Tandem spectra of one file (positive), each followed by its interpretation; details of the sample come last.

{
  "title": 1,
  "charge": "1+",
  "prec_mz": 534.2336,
  "msms": [[137.0598, 999, "C8H9O2+"], [271.0963, 364, "C16H15O4+"], [297.1116, 111, "C18H17O4+"], [315.1220, 108, "C18H19O5+"], [167.0704, 98, "C9H11O3+"], [149.0598, 92, "C9H9O2+"], [285.1117, 90, "C17H17O4+"], [161.0598, 72, "C10H9O2+"], [147.0441, 71, "C9H7O2+"], [179.0704, 61, "C10H11O3+"], [265.0855, 50, "C17H13O3+"], [273.1118, 45, "C16H17O4+"], [135.0441, 37], [151.0755, 33], [162.0677, 32], [119.0492, 30]]
}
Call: C27H36NO10+; most likely C27H32O10 as [M+NH4]+. No structure assigned. (p = 0.98). RT = 2.2 min.
Candidates for C27H32O10 [M+NH4]+, with the chance of each: COc1cc(C(O)C(CO)Oc2ccc(C(O)C(CO)c3ccc(O)c(OC)c3)cc2OC)ccc1O: 0.44; COc1cc(C(O)C(CO)Oc2ccc(C(O)C(CO)Oc3ccccc3OC)cc2OC)ccc1O: 0.06; none of these: 0.50

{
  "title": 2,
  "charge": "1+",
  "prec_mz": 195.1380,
  "msms": [[135.1168, 999, "C10H15+ loss of C2H4O2"], [93.0699, 136, "C7H9+"], [79.0545, 109, "C6H7+"], [133.1013, 105, "C10H13+ loss of C2H6O2"], [107.0856, 74, "C8H11+ loss of C4H8O2"], [177.1275, 67, "C12H17O+ loss of H2O"], [195.1378, 52, "C12H19O2+ (precursor)"], [149.1326, 52, "C11H17+ loss of CH2O2"], [125.0598, 49, "C7H9O2+ loss of C5H10"], [81.0701, 44, "C6H9+"], [95.0856, 44, "C7H11+"], [136.1202, 43]]
}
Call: Composition C12H19O2+; not identified further. (p = 1.00). RT = 2.2 min

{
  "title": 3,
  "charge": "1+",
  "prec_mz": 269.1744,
  "msms": [[269.1745, 999, "C15H25O4+ (precursor)"], [197.1172, 313, "C11H17O3+ loss of C4H8O"], [179.1068, 256, "C11H15O2+ loss of C4H10O2"], [233.1537, 153, "C15H21O2+ loss of 2 H2O"], [135.0805, 146, "C9H11O+"], [95.0856, 120, "C7H11+"], [133.1012, 108, "C10H13+"], [93.0699, 86, "C7H9+"], [107.0856, 83, "C8H11+"], [81.0701, 83, "C6H9+"], [251.1640, 82, "C15H23O3+ loss of H2O"], [193.1224, 82, "C12H17O2+ loss of C3H8O2"], [173.1325, 75, "C13H17+ loss of C2H8O4"], [205.1588, 73, "C14H21O+ loss of CH2O2 + H2O"], [109.1012, 71, "C8H13+"], [119.0855, 55, "C9H11+"], [175.1119, 50, "C12H15O+ loss of C3H10O3"], [195.1379, 49, "C12H19O2+ loss of C3H6O2"]]
}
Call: C15H25O4+; most likely C15H24O4 as [M+H]+. No structure assigned. (p = 0.85). RT = 2.2 min

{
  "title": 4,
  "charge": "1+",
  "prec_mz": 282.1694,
  "msms": [[282.1693, 999, "C15H24NO4+ (precursor)"], [264.1591, 284, "C15H22NO3+ loss of H2O"], [136.0758, 181, "C8H10NO+"], [220.1335, 97, "C13H18NO2+ loss of C2H6O2"], [109.0763, 67], [251.0705, 60], [84.0809, 41, "C5H10N+"], [265.0967, 38], [86.0966, 32, "C5H12N+"], [70.0656, 32, "C4H8N+"], [170.0928, 32], [264.1237, 28], [126.1022, 26], [219.1007, 21, "C13H15O3+ loss of C2H9NO"], [120.0809, 20, "C8H10N+"], [238.1439, 19, "C13H20NO3+ loss of C2H4O"], [223.0959, 19, "C12H15O4+ loss of C3H9N"], [192.1384, 19, "C12H18NO+ loss of C3H6O3"]]
}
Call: C15H24NO4+; most likely C15H23NO4 as [M+H]+. No structure assigned. (p = 0.75). RT = 2.2 min.
Candidates for C15H23NO4 [M+H]+, with the chance of each: CCCCCCNC(Cc1ccc(O)c(O)c1)C(=O)O: 0.09; CCCCCCC(=O)NCC(O)c1ccc(O)c(O)c1: 0.03; none of these: 0.88

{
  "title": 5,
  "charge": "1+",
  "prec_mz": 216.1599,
  "msms": [[216.1598, 999, "C11H22NO3+ (precursor)"], [180.1385, 642, "C11H18NO+ loss of 2 H2O"], [126.0915, 423, "C7H12NO+ loss of C4H10O2"], [143.1180, 370], [86.0966, 363, "C5H12N+"], [83.0857, 253, "C6H11+"], [55.0548, 164, "C4H7+"], [152.1436, 163, "C10H18N+ loss of CH2O2 + H2O"], [198.1490, 142, "C11H20NO2+ loss of H2O"], [197.1292, 121], [95.0856, 111, "C7H11+"], [160.1334, 110, "C8H18NO2+ loss of C3H4O"], [97.1013, 108, "C7H13+"], [170.1176, 101, "C9H16NO2+ loss of C2H6O"], [107.0856, 89, "C8H11+"], [125.0963, 79, "C8H13O+ loss of C3H9NO2"], [137.1328, 78, "C10H17+ loss of CH5NO3"], [81.0701, 66, "C6H9+"]]
}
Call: C11H22NO3+; most likely C11H21NO3 as [M+H]+. No structure assigned. (p = 0.91). RT = 2.2 min

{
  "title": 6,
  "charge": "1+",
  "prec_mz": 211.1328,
  "msms": [[133.1012, 999, "C10H13+ loss of C2H6O3"], [151.1119, 690, "C10H15O+ (*C1CCC(=O)C1CC=CCC)"], [193.1224, 280, "C12H17O2+ loss of H2O"], [147.1169, 251, "C11H15+ loss of CH2O2 + H2O"], [211.1324, 196, "C12H19O3+ (precursor)"], [155.0703, 194, "C8H11O3+ (*CC1C(=O)CCC1CC(=O)O)"], [93.0700, 126, "C7H9+"], [69.0702, 123, "C5H9+ (*CC=CCC)"], [105.0700, 117, "C8H9+"], [175.1118, 116, "C12H15O+ loss of 2 H2O"], [109.0648, 105, "C7H9O+"], [91.0543, 100, "C7H7+"], [137.0598, 82, "C8H9O2+ loss of C4H10O"], [107.0856, 74, "C8H11+"], [131.0856, 68, "C10H11+ loss of C2H8O3"], [81.0701, 60, "C6H9+"], [119.0856, 54, "C9H11+ loss of C3H8O3"], [165.1277, 50, "C11H17O+ loss of CH2O2"]]
}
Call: [M+H]+ of Jasmonic acid (C12H18O3); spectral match. CCC=CCC1C(=O)CCC1CC(=O)O. RT = 2.2 min

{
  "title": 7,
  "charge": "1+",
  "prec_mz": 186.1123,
  "msms": [[126.0914, 999, "C7H12NO+ loss of C2H4O2"], [186.1126, 332, "C9H16NO3+ (precursor)"], [83.0857, 115, "C6H11+"], [55.0548, 45, "C4H7+"], [121.1013, 33]]
}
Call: Composition C9H16NO3+; not identified further. (p = 0.99). RT = 2.2 min

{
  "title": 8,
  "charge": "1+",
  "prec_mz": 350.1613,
  "msms": [[297.1116, 999, "C18H17O4+ loss of 2 H2O + NH3"], [149.0599, 764, "C9H9O2+"], [279.1013, 402, "C18H15O3+ loss of H9NO3"], [187.0754, 272, "C12H11O2+"], [123.0441, 272, "C7H7O2+"], [290.1496, 245, "C17H22O4+•"], [205.0860, 203, "C12H13O3+"], [249.1232, 143], [145.0648, 108, "C10H9O+"], [114.0663, 97], [298.1150, 90], [333.1328, 73, "C18H21O6+ loss of NH3"], [179.0704, 69, "C10H11O3+"], [332.1588, 68], [192.1019, 64, "C11H14NO2+"], [161.0597, 58, "C10H9O2+"], [255.1015, 52, "C16H15O3+ loss of C2H9NO3"], [86.0966, 47]]
}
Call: C18H24NO6+; most likely C18H20O6 as [M+NH4]+. No structure assigned. (p = 0.91). RT = 2.2 min

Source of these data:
Species: Homo sapiens
Acquired on: Q Exactive
Study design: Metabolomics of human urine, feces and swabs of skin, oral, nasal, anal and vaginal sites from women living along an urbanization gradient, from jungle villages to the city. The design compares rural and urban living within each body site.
Material: feces
Method: C18 positive ESI, Q Exactive
Extract: ethanol-water (9:1)
Clinical group: healthy
Project: Amerindians UrbanizationGradient
Keywords: feces, urine, skin, urban
MassIVE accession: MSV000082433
